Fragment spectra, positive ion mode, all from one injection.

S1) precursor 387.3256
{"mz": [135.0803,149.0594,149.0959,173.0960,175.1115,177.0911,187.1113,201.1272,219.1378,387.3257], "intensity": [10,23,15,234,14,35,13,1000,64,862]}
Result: Tentative composition C26H43O2+. Elutes at 40.2 min.
Peak formulas, by exact mass: 387.3257 = C26H43O2+ precursor | 219.1378 = C14H19O2+ | 201.1272 = C14H17O+ | 173.0960 = C12H13O+

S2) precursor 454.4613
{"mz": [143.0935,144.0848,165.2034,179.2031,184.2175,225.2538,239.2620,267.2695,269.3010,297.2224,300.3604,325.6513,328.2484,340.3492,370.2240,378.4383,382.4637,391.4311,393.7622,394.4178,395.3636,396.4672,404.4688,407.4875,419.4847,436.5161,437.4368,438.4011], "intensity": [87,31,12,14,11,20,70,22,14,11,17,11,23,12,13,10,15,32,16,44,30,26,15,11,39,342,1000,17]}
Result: The ion is C29H60NO2+. Elutes at 40.7 min.
Peak formulas, by exact mass: 437.4368 = C29H57O2+ (loss of NH3)

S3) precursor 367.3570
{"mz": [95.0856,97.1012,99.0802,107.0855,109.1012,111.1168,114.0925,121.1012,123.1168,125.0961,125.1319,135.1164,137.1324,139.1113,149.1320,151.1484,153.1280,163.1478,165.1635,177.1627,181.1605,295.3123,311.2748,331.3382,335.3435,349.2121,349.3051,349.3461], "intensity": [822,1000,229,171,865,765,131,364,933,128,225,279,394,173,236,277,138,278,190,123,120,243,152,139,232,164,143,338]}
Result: The ion is C24H47O2+. Elutes at 41.1 min.
Peak formulas, by exact mass: 349.3461 = C24H45O+ (loss of H2O) | 177.1627 = C13H21+ | 165.1635 = C12H21+ | 163.1478 = C12H19+ | 153.1280 = C10H17O+ | 151.1484 = C11H19+ | 149.1320 = C11H17+ | 139.1113 = C9H15O+ | 137.1324 = C10H17+ | 135.1164 = C10H15+ | 125.1319 = C9H17+ | 125.0961 = C8H13O+ | 123.1168 = C9H15+ | 121.1012 = C9H13+ | 111.1168 = C8H15+ | 109.1012 = C8H13+ | 107.0855 = C8H11+ | 99.0802 = C6H11O+ | 97.1012 = C7H13+ | 95.0856 = C7H11+

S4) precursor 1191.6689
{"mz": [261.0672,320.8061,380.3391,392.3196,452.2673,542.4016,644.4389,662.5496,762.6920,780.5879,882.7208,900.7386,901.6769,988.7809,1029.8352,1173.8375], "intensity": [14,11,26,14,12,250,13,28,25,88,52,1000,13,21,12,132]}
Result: No annotation. Elutes at 42.8 min.

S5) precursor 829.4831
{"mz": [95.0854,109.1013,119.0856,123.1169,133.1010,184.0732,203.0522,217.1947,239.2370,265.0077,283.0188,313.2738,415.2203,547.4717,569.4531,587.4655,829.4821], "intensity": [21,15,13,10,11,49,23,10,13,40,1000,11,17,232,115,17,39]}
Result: Lipid PI 32:2 (C41H75O13P, [M+Na]+); chains and positions are not fixed. Elutes at 43.9 min.
Peak formulas, by exact mass: 829.4821 = C41H75NaO13P+ precursor | 283.0188 = C6H13NaO9P+

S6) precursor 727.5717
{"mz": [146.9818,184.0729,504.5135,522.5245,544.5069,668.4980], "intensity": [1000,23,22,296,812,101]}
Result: Likely formula C39H81N2O6P ([M+Na]+, ion C39H81N2NaO6P+). Class: Sphingolipids. Elutes at 53.3 min.
Peak formulas, by exact mass: 668.4980 = C36H72NNaO6P+ (loss of C3H9N) | 522.5245 = C34H68NO2+ | 146.9818 = C2H5NaO4P+

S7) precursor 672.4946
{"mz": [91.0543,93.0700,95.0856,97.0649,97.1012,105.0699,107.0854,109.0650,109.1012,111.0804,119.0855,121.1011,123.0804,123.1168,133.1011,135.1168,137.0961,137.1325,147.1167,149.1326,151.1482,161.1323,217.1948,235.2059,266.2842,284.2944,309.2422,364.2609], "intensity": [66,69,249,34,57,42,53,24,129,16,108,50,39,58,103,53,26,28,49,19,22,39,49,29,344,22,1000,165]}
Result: The ion is C37H71NO7P+. Class: Glycerophospholipids. Elutes at 54.8 min.
Peak formulas, by exact mass: 309.2422 = C19H33O3+ | 266.2842 = C18H36N+ | 217.1948 = C16H25+ | 147.1167 = C11H15+ | 135.1168 = C10H15+ | 133.1011 = C10H13+ | 123.1168 = C9H15+ | 121.1011 = C9H13+ | 119.0855 = C9H11+ | 109.1012 = C8H13+ | 107.0854 = C8H11+ | 105.0699 = C8H9+ | 97.1012 = C7H13+ | 95.0856 = C7H11+ | 93.0700 = C7H9+ | 91.0543 = C7H7+

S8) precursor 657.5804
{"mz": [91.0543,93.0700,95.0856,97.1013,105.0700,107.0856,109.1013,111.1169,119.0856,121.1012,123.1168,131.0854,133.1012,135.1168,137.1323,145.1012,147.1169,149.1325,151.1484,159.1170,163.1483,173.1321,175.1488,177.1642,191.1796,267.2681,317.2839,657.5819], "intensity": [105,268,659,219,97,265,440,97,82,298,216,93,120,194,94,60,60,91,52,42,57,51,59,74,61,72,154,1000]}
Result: Likely formula C43H78O5 ([M+H-H2O]+, ion C43H77O4+). Class: Glycerolipids. Elutes at 55.3 min.
Peak formulas, by exact mass: 657.5819 = C43H77O4+ precursor | 317.2839 = C22H37O+ | 267.2681 = C18H35O+ | 191.1796 = C14H23+ | 177.1642 = C13H21+ | 175.1488 = C13H19+ | 173.1321 = C13H17+ | 163.1483 = C12H19+ | 159.1170 = C12H15+ | 151.1484 = C11H19+ | 149.1325 = C11H17+ | 147.1169 = C11H15+ | 145.1012 = C11H13+ | 137.1323 = C10H17+ | 135.1168 = C10H15+ | 133.1012 = C10H13+ | 131.0854 = C10H11+ | 123.1168 = C9H15+ | 121.1012 = C9H13+ | 119.0856 = C9H11+ | 111.1169 = C8H15+ | 109.1013 = C8H13+ | 107.0856 = C8H11+ | 105.0700 = C8H9+ | 97.1013 = C7H13+ | 95.0856 = C7H11+ | 93.0700 = C7H9+ | 91.0543 = C7H7+

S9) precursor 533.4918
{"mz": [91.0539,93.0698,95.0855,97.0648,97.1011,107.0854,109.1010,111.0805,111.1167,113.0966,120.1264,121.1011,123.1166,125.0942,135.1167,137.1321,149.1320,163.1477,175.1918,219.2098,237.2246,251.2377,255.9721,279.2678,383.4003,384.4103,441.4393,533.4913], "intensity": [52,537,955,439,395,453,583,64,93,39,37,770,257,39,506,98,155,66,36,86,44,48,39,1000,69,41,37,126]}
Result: The ion is C35H65O3+. Elutes at 55.7 min.
Peak formulas, by exact mass: 533.4913 = C35H65O3+ precursor | 279.2678 = C19H35O+ | 251.2377 = C17H31O+ | 219.2098 = C16H27+ | 163.1477 = C12H19+ | 149.1320 = C11H17+ | 137.1321 = C10H17+ | 135.1167 = C10H15+ | 123.1166 = C9H15+ | 121.1011 = C9H13+ | 111.1167 = C8H15+ | 111.0805 = C7H11O+ | 109.1010 = C8H13+ | 107.0854 = C8H11+ | 97.1011 = C7H13+ | 97.0648 = C6H9O+ | 95.0855 = C7H11+ | 93.0698 = C7H9+ | 91.0539 = C7H7+

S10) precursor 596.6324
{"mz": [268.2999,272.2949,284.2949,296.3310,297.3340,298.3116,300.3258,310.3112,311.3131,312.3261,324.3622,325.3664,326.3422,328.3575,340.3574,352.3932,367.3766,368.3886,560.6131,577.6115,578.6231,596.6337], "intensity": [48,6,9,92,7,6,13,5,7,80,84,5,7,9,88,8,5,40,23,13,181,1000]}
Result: Likely formula C39H81NO2 ([M+H]+, ion C39H82NO2+). Elutes at 60.7 min.
Peak formulas, by exact mass: 596.6337 = C39H82NO2+ precursor | 578.6231 = C39H80NO+ (loss of H2O) | 560.6131 = C39H78N+ (loss of 2 H2O) | 368.3886 = C24H50NO+ | 352.3932 = C24H50N+ | 340.3574 = C22H46NO+ | 328.3575 = C21H46NO+ | 324.3622 = C22H46N+ | 312.3261 = C20H42NO+ | 300.3258 = C19H42NO+ | 296.3310 = C20H42N+ | 284.2949 = C18H38NO+ | 268.2999 = C18H38N+

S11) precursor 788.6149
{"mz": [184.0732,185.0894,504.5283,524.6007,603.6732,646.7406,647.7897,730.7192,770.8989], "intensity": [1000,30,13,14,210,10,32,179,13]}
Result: PC 36:1, C44H86NO8P, [M+H]+; phosphatidylcholine by its class-specific fragments. Only the total of carbons and double bonds is known. Elutes at 61.1 min.
Peak formulas, by exact mass: 184.0732 = C5H15NO4P+

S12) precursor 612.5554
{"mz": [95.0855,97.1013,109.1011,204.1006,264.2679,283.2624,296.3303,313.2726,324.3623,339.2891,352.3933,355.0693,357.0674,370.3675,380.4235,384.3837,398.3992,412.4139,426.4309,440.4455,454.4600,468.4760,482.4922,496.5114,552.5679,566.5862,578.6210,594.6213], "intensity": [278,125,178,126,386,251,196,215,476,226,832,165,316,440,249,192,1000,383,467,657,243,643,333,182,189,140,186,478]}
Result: The ion is C37H74NO5+. Elutes at 61.8 min.
Peak formulas, by exact mass: 496.5114 = C32H66NO2+ | 482.4922 = C31H64NO2+ | 468.4760 = C30H62NO2+ | 454.4600 = C29H60NO2+ | 440.4455 = C28H58NO2+ | 426.4309 = C27H56NO2+ | 412.4139 = C26H54NO2+ | 398.3992 = C25H52NO2+ | 384.3837 = C24H50NO2+ | 380.4235 = C26H54N+ | 370.3675 = C23H48NO2+ | 352.3933 = C24H50N+ | 339.2891 = C21H39O3+ | 324.3623 = C22H46N+ | 313.2726 = C19H37O3+ | 296.3303 = C20H42N+ | 283.2624 = C18H35O2+ | 264.2679 = C18H34N+ | 109.1011 = C8H13+ | 97.1013 = C7H13+ | 95.0855 = C7H11+

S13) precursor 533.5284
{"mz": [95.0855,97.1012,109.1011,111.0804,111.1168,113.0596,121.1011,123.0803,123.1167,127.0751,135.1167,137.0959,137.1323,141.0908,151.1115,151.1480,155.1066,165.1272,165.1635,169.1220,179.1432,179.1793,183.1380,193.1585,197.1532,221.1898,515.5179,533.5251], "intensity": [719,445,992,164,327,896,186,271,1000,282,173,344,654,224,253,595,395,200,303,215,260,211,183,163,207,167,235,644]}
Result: Likely formula C36H68O2 ([M+H]+, ion C36H69O2+). Elutes at 62.4 min.
Peak formulas, by exact mass: 533.5251 = C36H69O2+ precursor | 515.5179 = C36H67O+ (loss of H2O) | 221.1898 = C15H25O+ | 197.1532 = C12H21O2+ | 193.1585 = C13H21O+ | 183.1380 = C11H19O2+ | 179.1793 = C13H23+ | 179.1432 = C12H19O+ | 169.1220 = C10H17O2+ | 165.1635 = C12H21+ | 165.1272 = C11H17O+ | 155.1066 = C9H15O2+ | 151.1480 = C11H19+ | 151.1115 = C10H15O+ | 141.0908 = C8H13O2+ | 137.1323 = C10H17+ | 137.0959 = C9H13O+ | 135.1167 = C10H15+ | 127.0751 = C7H11O2+ | 123.1167 = C9H15+ | 123.0803 = C8H11O+ | 121.1011 = C9H13+ | 113.0596 = C6H9O2+ | 111.1168 = C8H15+ | 111.0804 = C7H11O+ | 109.1011 = C8H13+ | 97.1012 = C7H13+ | 95.0855 = C7H11+

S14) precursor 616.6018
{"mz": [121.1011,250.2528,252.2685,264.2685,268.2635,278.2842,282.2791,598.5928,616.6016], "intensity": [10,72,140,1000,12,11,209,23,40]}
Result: The ion is C41H78NO2+. Class: Sphingolipids. Elutes at 63.3 min.
Peak formulas, by exact mass: 616.6016 = C41H78NO2+ precursor | 282.2791 = C18H36NO+ | 264.2685 = C18H34N+ | 252.2685 = C17H34N+ | 250.2528 = C17H32N+

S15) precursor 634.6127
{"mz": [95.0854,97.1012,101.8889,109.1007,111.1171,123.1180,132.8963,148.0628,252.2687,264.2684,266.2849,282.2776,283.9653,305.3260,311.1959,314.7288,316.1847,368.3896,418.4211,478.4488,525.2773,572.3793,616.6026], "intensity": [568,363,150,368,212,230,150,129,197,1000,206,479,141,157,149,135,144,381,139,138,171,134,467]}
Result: ceramide; Cer 18:1;O2/23:1; C41H79NO3; [M+H]+. Double-bond positions are not determined. Elutes at 63.3 min.
Peak formulas, by exact mass: 616.6026 = C41H78NO2+ (loss of H2O) | 368.3896 = C24H50NO+ | 282.2776 = C18H36NO+ | 266.2849 = C18H36N+ | 264.2684 = C18H34N+ | 252.2687 = C17H34N+ | 111.1171 = C8H15+ | 109.1007 = C8H13+ | 97.1012 = C7H13+ | 95.0854 = C7H11+

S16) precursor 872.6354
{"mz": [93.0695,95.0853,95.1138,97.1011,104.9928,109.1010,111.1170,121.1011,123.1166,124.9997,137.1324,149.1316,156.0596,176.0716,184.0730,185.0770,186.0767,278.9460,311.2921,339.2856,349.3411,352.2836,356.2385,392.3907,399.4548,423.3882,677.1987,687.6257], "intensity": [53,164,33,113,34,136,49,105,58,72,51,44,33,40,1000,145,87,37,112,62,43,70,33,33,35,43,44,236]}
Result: Likely formula C48H90NO10P ([M+H]+, ion C48H91NO10P+). Class: Glycerophospholipids. Elutes at 63.4 min.
Peak formulas, by exact mass: 687.6257 = C45H83O4+ | 352.2836 = C21H38NO3+ | 184.0730 = C5H15NO4P+ | 176.0716 = C10H10NO2+ | 149.1316 = C11H17+ | 137.1324 = C10H17+ | 124.9997 = C2H6O4P+ | 123.1166 = C9H15+ | 121.1011 = C9H13+ | 111.1170 = C8H15+ | 109.1010 = C8H13+ | 97.1011 = C7H13+ | 95.0853 = C7H11+ | 93.0695 = C7H9+

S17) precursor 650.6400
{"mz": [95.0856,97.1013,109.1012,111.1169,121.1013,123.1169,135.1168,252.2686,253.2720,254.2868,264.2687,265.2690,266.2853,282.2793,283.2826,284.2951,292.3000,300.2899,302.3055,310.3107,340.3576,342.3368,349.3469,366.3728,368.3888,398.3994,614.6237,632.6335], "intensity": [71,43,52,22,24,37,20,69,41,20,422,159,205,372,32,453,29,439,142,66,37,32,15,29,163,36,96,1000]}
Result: Cer 18:1;O2/24:0, C42H83NO3, [M+H]+; ceramide by its class-specific fragments. Double-bond positions are not determined. Elutes at 65.3 min.
Peak formulas, by exact mass: 632.6335 = C42H82NO2+ (loss of H2O) | 614.6237 = C42H80NO+ (loss of 2 H2O) | 368.3888 = C24H50NO+ | 310.3107 = C20H40NO+ | 302.3055 = C18H40NO2+ | 300.2899 = C18H38NO2+ | 284.2951 = C18H38NO+ | 282.2793 = C18H36NO+ | 266.2853 = C18H36N+ | 264.2687 = C18H34N+ | 252.2686 = C17H34N+ | 109.1012 = C8H13+ | 97.1013 = C7H13+ | 95.0856 = C7H11+

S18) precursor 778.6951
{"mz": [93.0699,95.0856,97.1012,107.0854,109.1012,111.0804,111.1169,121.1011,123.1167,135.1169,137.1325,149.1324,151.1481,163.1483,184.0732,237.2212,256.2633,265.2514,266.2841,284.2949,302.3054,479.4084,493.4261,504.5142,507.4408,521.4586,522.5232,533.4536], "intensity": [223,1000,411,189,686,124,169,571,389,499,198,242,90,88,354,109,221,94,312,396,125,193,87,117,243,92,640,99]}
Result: Level 4: C48H92NO6+. Elutes at 68.6 min.
Peak formulas, by exact mass: 533.4536 = C34H61O4+ | 522.5232 = C34H68NO2+ | 521.4586 = C33H61O4+ | 507.4408 = C32H59O4+ | 504.5142 = C34H66NO+ | 493.4261 = C31H57O4+ | 479.4084 = C30H55O4+ | 302.3054 = C18H40NO2+ | 284.2949 = C18H38NO+ | 266.2841 = C18H36N+ | 265.2514 = C18H33O+ | 256.2633 = C16H34NO+ | 237.2212 = C16H29O+ | 184.0732 = C9H12O4+• | 163.1483 = C12H19+ | 151.1481 = C11H19+ | 149.1324 = C11H17+ | 137.1325 = C10H17+ | 135.1169 = C10H15+ | 123.1167 = C9H15+ | 121.1011 = C9H13+ | 111.1169 = C8H15+ | 111.0804 = C7H11O+ | 109.1012 = C8H13+ | 107.0854 = C8H11+ | 97.1012 = C7H13+ | 95.0856 = C7H11+ | 93.0699 = C7H9+

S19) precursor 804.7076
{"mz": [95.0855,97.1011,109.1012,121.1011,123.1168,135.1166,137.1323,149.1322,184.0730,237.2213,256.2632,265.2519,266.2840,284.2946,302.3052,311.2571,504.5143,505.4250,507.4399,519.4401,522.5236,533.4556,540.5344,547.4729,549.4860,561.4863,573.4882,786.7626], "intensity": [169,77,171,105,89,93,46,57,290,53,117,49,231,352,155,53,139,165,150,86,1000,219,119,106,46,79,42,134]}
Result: The ion is C50H94NO6+. Class: Glycerolipids. Elutes at 68.7 min.
Peak formulas, by exact mass: 573.4882 = C37H65O4+ | 561.4863 = C36H65O4+ | 549.4860 = C35H65O4+ | 547.4729 = C35H63O4+ | 540.5344 = C34H70NO3+ | 533.4556 = C34H61O4+ | 522.5236 = C34H68NO2+ | 519.4401 = C33H59O4+ | 507.4399 = C32H59O4+ | 505.4250 = C32H57O4+ | 504.5143 = C34H66NO+ | 311.2571 = C19H35O3+ | 302.3052 = C18H40NO2+ | 284.2946 = C18H38NO+ | 266.2840 = C18H36N+ | 265.2519 = C18H33O+ | 256.2632 = C16H34NO+ | 237.2213 = C16H29O+ | 184.0730 = C9H12O4+• | 149.1322 = C11H17+ | 137.1323 = C10H17+ | 135.1166 = C10H15+ | 123.1168 = C9H15+ | 121.1011 = C9H13+ | 109.1012 = C8H13+ | 97.1011 = C7H13+ | 95.0855 = C7H11+

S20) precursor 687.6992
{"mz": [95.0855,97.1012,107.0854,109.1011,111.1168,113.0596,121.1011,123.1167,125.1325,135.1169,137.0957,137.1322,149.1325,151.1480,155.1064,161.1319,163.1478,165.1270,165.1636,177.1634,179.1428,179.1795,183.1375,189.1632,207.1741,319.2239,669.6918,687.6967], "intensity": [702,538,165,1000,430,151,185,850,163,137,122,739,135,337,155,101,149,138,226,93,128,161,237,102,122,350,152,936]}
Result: The ion is best explained as C47H91O2+. Elutes at 69.0 min.
Peak formulas, by exact mass: 687.6967 = C47H91O2+ precursor | 669.6918 = C47H89O+ (loss of H2O) | 207.1741 = C14H23O+ | 189.1632 = C14H21+ | 183.1375 = C11H19O2+ | 179.1795 = C13H23+ | 179.1428 = C12H19O+ | 177.1634 = C13H21+ | 165.1636 = C12H21+ | 165.1270 = C11H17O+ | 163.1478 = C12H19+ | 161.1319 = C12H17+ | 155.1064 = C9H15O2+ | 151.1480 = C11H19+ | 149.1325 = C11H17+ | 137.1322 = C10H17+ | 137.0957 = C9H13O+ | 135.1169 = C10H15+ | 125.1325 = C9H17+ | 123.1167 = C9H15+ | 121.1011 = C9H13+ | 113.0596 = C6H9O2+ | 111.1168 = C8H15+ | 109.1011 = C8H13+ | 107.0854 = C8H11+ | 97.1012 = C7H13+ | 95.0855 = C7H11+

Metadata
Organism: Homo sapiens
Instrument: LTQ Orbitrap Velos
Material: primary human airway epithelial cells
Time: 0 h
Treatment: icMERS-CoV infection
Method: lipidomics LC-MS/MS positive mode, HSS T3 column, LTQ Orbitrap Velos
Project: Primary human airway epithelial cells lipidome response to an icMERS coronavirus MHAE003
